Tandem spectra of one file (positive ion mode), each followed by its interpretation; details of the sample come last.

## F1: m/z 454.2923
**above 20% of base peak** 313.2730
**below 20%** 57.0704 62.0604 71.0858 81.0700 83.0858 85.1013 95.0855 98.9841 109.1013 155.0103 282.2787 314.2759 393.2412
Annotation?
Fragments are those of a lysophosphatidylethanolamine. Mass fits LPE 16:0, C21H44NO7P, as [M+H]+. tR 6.2 min.
Peak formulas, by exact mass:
  m/z 57.0704 C4H9+
  m/z 62.0604 C2H8NO+
  m/z 71.0858 C5H11+
  m/z 85.1013 C6H13+
  m/z 95.0855 C7H11+
  m/z 155.0103 C3H8O5P+
  m/z 282.2787 C18H36NO+
  m/z 313.2730 C19H37O3+

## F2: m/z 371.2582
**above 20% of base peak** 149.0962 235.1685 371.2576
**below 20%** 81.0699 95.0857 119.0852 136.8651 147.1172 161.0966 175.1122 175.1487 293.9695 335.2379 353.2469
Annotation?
Ion formula C24H35O3+; adduct and structure open. Confidence 1.00. tR 6.2 min.
Peak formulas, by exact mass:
  m/z 81.0699 C6H9+
  m/z 95.0857 C7H11+
  m/z 119.0852 C9H11+
  m/z 147.1172 C11H15+
  m/z 149.0962 C10H13O+
  m/z 161.0966 C11H13O+
  m/z 175.1122 C12H15O+
  m/z 175.1487 C13H19+
  m/z 235.1685 C15H23O2+
  m/z 335.2379 C24H31O+
  m/z 353.2469 C24H33O2+
  m/z 371.2576 C24H35O3+ precursor

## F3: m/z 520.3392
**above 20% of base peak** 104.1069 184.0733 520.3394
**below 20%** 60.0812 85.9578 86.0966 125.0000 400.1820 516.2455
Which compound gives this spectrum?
[M+H]+ of LPC 18:2, C26H50NO7P (rule-based lipid annotation). The chain is known only by its carbons and double bonds. tR 6.1 min.
Peak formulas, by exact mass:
  m/z 60.0812 C3H10N+
  m/z 86.0966 C5H12N+
  m/z 104.1069 C5H14NO+
  m/z 184.0733 C5H15NO4P+
  m/z 520.3394 C26H51NO7P+ precursor

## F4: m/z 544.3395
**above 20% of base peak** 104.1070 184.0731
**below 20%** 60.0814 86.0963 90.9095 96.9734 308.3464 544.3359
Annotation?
[M+H]+ of LPC 20:4, C28H50NO7P (rule-based lipid annotation). tR 6.1 min.
Peak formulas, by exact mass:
  m/z 60.0814 C3H10N+
  m/z 86.0963 C5H12N+
  m/z 104.1070 C5H14NO+
  m/z 184.0731 C5H15NO4P+
  m/z 544.3359 C28H51NO7P+ precursor

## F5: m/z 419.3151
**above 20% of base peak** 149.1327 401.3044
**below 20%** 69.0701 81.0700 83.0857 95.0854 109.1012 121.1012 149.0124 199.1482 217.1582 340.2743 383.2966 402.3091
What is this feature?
Ion formula C26H43O4+; adduct and structure open. Confidence 0.98. tR 6.1 min.
Peak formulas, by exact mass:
  m/z 69.0701 C5H9+
  m/z 81.0700 C6H9+
  m/z 83.0857 C6H11+
  m/z 95.0854 C7H11+
  m/z 109.1012 C8H13+
  m/z 121.1012 C9H13+
  m/z 149.1327 C11H17+
  m/z 199.1482 C15H19+
  m/z 217.1582 C15H21O+
  m/z 383.2966 C26H39O2+
  m/z 401.3044 C26H41O3+

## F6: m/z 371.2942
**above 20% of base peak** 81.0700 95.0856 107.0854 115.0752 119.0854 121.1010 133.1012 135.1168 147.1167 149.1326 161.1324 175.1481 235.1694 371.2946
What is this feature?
Ion formula C25H39O2+; adduct and structure open. Confidence 1.00. tR 6.0 min.
Peak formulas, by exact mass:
  m/z 81.0700 C6H9+
  m/z 95.0856 C7H11+
  m/z 107.0854 C8H11+
  m/z 115.0752 C6H11O2+
  m/z 119.0854 C9H11+
  m/z 121.1010 C9H13+
  m/z 133.1012 C10H13+
  m/z 135.1168 C10H15+
  m/z 147.1167 C11H15+
  m/z 149.1326 C11H17+
  m/z 161.1324 C12H17+
  m/z 175.1481 C13H19+
  m/z 235.1694 C15H23O2+
  m/z 371.2946 C25H39O2+ precursor

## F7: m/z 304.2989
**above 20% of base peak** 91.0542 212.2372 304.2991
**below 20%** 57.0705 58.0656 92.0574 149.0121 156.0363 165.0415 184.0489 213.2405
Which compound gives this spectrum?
[M]+ of C21H38N: Benzododecinium, CCCCCCCCCCCC[N+](C)(C)Cc1ccccc1, or an isomer much like it. Confidence 0.96. tR 6.0 min.
Peak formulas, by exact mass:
  m/z 58.0656 C3H8N+
  m/z 91.0542 C7H7+
  m/z 212.2372 C14H30N+
  m/z 304.2991 C21H38N+ precursor
Possible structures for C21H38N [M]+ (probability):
  Benzododecinium, CCCCCCCCCCCC[N+](C)(C)Cc1ccccc1, p=96%
  none of these, p=4%

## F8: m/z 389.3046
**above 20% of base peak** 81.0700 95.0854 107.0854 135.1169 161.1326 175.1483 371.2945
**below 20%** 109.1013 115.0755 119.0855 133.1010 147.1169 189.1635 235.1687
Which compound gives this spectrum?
Ion formula C25H41O3+; adduct and structure open. Confidence 1.00. tR 6.0 min.
Peak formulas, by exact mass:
  m/z 81.0700 C6H9+
  m/z 95.0854 C7H11+
  m/z 107.0854 C8H11+
  m/z 109.1013 C8H13+
  m/z 115.0755 C6H11O2+
  m/z 119.0855 C9H11+
  m/z 133.1010 C10H13+
  m/z 135.1169 C10H15+
  m/z 147.1169 C11H15+
  m/z 161.1326 C12H17+
  m/z 175.1483 C13H19+
  m/z 189.1635 C14H21+
  m/z 235.1687 C15H23O2+
  m/z 371.2945 C25H39O2+

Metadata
Organism or sample type: Rattus norvegicus
Mass spectrometer: maXis
Study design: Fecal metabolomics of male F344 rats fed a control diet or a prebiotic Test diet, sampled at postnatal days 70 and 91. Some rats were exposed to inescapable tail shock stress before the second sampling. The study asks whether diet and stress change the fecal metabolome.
Material: feces
Method: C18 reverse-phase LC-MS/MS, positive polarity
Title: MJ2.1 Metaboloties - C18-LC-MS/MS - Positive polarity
Tags: MJ2.1 metabolites
